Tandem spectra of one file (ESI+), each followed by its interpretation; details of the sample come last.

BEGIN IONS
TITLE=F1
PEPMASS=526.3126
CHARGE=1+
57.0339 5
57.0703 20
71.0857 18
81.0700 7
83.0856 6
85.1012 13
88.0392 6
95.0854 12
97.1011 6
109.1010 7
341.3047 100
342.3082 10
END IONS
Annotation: The ion is C24H49NO9P+. Likely class: Glycerophospholipids. Elutes at 6.6 min.
Peak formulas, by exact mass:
- m/z 57.0339 C3H5O+
- m/z 57.0703 C4H9+
- m/z 71.0857 C5H11+
- m/z 81.0700 C6H9+
- m/z 83.0856 C6H11+
- m/z 85.1012 C6H13+
- m/z 88.0392 C3H6NO2+
- m/z 95.0854 C7H11+
- m/z 97.1011 C7H13+
- m/z 109.1010 C8H13+
- m/z 341.3047 C21H41O3+

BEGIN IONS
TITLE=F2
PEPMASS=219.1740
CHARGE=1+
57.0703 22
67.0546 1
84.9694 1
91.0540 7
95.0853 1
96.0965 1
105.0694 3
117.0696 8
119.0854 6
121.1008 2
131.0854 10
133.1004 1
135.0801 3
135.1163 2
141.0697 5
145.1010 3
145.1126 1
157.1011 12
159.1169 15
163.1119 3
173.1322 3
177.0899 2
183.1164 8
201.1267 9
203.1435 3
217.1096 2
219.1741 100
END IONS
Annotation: C15H23O+; most likely C15H22O as [M+H]+. No structure assigned. Elutes at 6.6 min.
Ranked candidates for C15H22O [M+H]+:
- 3,5-Di-tert-butylbenzaldehyde, CC(C)(C)c1cc(C=O)cc(C(C)(C)C)c1, p=15%
- none of these, p=85%
Peak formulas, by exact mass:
- m/z 57.0703 C4H9+
- m/z 67.0546 C5H7+
- m/z 91.0540 C7H7+
- m/z 95.0853 C7H11+
- m/z 105.0694 C8H9+
- m/z 117.0696 C9H9+
- m/z 119.0854 C9H11+
- m/z 121.1008 C9H13+ (loss of C6H10O)
- m/z 131.0854 C10H11+ (loss of C5H12O)
- m/z 133.1004 C10H13+ (loss of C5H10O)
- m/z 135.0801 C9H11O+ (loss of C6H12)
- m/z 135.1163 C10H15+ (loss of C5H8O)
- m/z 145.1010 C11H13+ (loss of C4H10O)
- m/z 157.1011 C12H13+ (loss of C3H10O)
- m/z 159.1169 C12H15+ (loss of C3H8O)
- m/z 163.1119 C11H15O+ (loss of C4H8)
- m/z 173.1322 C13H17+ (loss of C2H6O)
- m/z 203.1435 C14H19O+ (loss of CH4)
- m/z 219.1741 C15H23O+ (precursor)

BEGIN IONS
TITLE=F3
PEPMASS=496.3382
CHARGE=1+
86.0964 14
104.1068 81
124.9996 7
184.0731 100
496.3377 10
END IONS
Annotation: lysophosphatidylcholine; LPC 16:0; C24H50NO7P; [M+H]+. The spectrum gives chain length, not branching or attachment site. Elutes at 6.6 min.
Peak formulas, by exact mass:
- m/z 86.0964 C5H12N+
- m/z 104.1068 C5H14NO+
- m/z 124.9996 C2H6O4P+
- m/z 184.0731 C5H15NO4P+
- m/z 496.3377 C24H51NO7P+ (precursor)

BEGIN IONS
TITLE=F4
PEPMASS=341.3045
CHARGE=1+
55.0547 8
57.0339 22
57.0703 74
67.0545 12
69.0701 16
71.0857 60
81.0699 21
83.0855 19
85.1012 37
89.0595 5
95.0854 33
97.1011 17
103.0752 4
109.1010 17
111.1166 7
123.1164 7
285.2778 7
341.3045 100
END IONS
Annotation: The ion is C21H41O3+. Likely class: Glycerolipids. May be an in-source fragment. Elutes at 6.6 min.
Peak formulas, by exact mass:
- m/z 55.0547 C4H7+
- m/z 57.0339 C3H5O+
- m/z 57.0703 C4H9+
- m/z 67.0545 C5H7+
- m/z 69.0701 C5H9+
- m/z 71.0857 C5H11+
- m/z 81.0699 C6H9+
- m/z 83.0855 C6H11+
- m/z 85.1012 C6H13+
- m/z 95.0854 C7H11+
- m/z 97.1011 C7H13+
- m/z 103.0752 C5H11O2+
- m/z 109.1010 C8H13+
- m/z 111.1166 C8H15+
- m/z 123.1164 C9H15+
- m/z 285.2778 C18H37O2+ (loss of C3H4O)
- m/z 341.3045 C21H41O3+ (precursor)

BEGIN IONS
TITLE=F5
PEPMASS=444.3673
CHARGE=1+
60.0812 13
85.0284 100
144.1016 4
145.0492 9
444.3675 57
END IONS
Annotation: Level 3: CAR 18:0;O | C25H49NO5 | [M+H]+. Only the carbons, unsaturation and extra oxygens of the chain are known. Elutes at 6.7 min.
Peak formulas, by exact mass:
- m/z 60.0812 C3H10N+
- m/z 85.0284 C4H5O2+
- m/z 144.1016 C7H14NO2+
- m/z 145.0492 C6H9O4+
- m/z 444.3675 C25H50NO5+ (precursor)

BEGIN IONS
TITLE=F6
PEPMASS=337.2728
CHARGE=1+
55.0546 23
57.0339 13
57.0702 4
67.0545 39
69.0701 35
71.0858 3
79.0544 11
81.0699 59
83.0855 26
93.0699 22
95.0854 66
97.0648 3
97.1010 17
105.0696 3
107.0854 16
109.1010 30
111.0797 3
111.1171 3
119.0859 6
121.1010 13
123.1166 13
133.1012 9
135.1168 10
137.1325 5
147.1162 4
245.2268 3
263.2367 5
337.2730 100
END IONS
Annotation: The ion is C21H37O3+. Elutes at 6.7 min.
Peak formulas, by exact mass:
- m/z 55.0546 C4H7+
- m/z 57.0339 C3H5O+
- m/z 57.0702 C4H9+
- m/z 67.0545 C5H7+
- m/z 69.0701 C5H9+
- m/z 71.0858 C5H11+
- m/z 79.0544 C6H7+
- m/z 81.0699 C6H9+
- m/z 83.0855 C6H11+
- m/z 93.0699 C7H9+
- m/z 95.0854 C7H11+
- m/z 97.0648 C6H9O+
- m/z 97.1010 C7H13+
- m/z 105.0696 C8H9+
- m/z 107.0854 C8H11+
- m/z 109.1010 C8H13+
- m/z 111.0797 C7H11O+
- m/z 111.1171 C8H15+
- m/z 119.0859 C9H11+
- m/z 121.1010 C9H13+
- m/z 123.1166 C9H15+
- m/z 133.1012 C10H13+
- m/z 135.1168 C10H15+
- m/z 137.1325 C10H17+
- m/z 147.1162 C11H15+
- m/z 245.2268 C18H29+ (loss of C3H8O3)
- m/z 263.2367 C18H31O+ (loss of C3H6O2)
- m/z 337.2730 C21H37O3+ (precursor)

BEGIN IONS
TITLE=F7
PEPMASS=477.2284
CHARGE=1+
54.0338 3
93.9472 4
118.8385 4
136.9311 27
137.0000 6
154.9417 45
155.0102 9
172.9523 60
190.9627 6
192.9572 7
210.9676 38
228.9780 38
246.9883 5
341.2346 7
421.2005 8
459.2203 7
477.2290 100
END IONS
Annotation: No annotation. Elutes at 6.7 min.

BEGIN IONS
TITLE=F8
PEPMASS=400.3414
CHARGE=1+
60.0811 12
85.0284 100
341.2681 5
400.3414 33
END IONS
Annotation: The ion is C23H46NO4+. Likely class: Fatty Acyls. Elutes at 6.7 min.
Peak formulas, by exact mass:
- m/z 60.0811 C3H10N+
- m/z 85.0284 C4H5O2+
- m/z 341.2681 C20H37O4+ (loss of C3H9N)
- m/z 400.3414 C23H46NO4+ (precursor)

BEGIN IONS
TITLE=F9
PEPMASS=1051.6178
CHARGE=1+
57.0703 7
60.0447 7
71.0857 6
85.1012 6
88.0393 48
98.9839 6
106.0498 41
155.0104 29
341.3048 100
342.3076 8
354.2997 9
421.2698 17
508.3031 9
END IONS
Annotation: The ion is C48H97N2O18P2+. Elutes at 6.7 min.
Peak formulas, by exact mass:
- m/z 57.0703 C4H9+
- m/z 60.0447 C2H6NO+
- m/z 71.0857 C5H11+
- m/z 85.1012 C6H13+
- m/z 88.0393 C3H6NO2+
- m/z 98.9839 H4O4P+
- m/z 106.0498 C3H8NO3+
- m/z 155.0104 C3H8O5P+
- m/z 341.3048 C21H41O3+
- m/z 354.2997 C21H40NO3+

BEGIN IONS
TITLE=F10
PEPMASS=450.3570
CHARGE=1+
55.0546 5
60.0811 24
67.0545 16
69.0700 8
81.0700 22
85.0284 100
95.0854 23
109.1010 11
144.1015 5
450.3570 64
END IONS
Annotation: The ion is C27H48NO4+. Likely class: Fatty Acyls. Elutes at 6.8 min.
Peak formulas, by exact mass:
- m/z 55.0546 C4H7+
- m/z 60.0811 C3H10N+
- m/z 67.0545 C5H7+
- m/z 69.0700 C5H9+
- m/z 81.0700 C6H9+
- m/z 85.0284 C4H5O2+
- m/z 95.0854 C7H11+
- m/z 109.1010 C8H13+
- m/z 144.1015 C7H14NO2+
- m/z 450.3570 C27H48NO4+ (precursor)

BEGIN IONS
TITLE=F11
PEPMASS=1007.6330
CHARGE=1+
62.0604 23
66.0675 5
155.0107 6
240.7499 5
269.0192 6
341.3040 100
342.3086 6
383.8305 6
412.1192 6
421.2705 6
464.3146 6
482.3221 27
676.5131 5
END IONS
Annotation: Not annotated. Elutes at 6.8 min.

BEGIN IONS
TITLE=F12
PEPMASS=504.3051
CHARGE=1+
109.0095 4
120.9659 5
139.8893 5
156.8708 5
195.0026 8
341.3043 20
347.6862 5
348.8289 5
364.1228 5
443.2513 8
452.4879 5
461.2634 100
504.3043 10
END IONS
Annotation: C23H48NO7P, seen as [M+Na]+: LPE 18:0. The spectrum gives chain length, not branching or attachment site. Compound class: lysophosphatidylethanolamine. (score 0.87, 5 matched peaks). Elutes at 6.8 min.
Peak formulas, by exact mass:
- m/z 195.0026 C3H9NaO6P+
- m/z 341.3043 C21H41O3+
- m/z 443.2513 C21H41NaO6P+ (loss of C2H7NO)
- m/z 461.2634 C21H43NaO7P+ (loss of C2H5N)
- m/z 504.3043 C23H48NNaO7P+ (precursor)

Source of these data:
Species: Mus musculus
Acquired on: Q Exactive
Preparation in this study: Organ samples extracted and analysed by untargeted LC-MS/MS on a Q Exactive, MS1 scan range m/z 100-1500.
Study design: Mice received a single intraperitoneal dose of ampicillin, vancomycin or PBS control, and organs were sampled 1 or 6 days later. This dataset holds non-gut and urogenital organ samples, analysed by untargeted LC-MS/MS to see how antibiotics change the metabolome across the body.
Material: lung
Sex: female
Project: ABX 3D Mouse Plates 22-28
Repository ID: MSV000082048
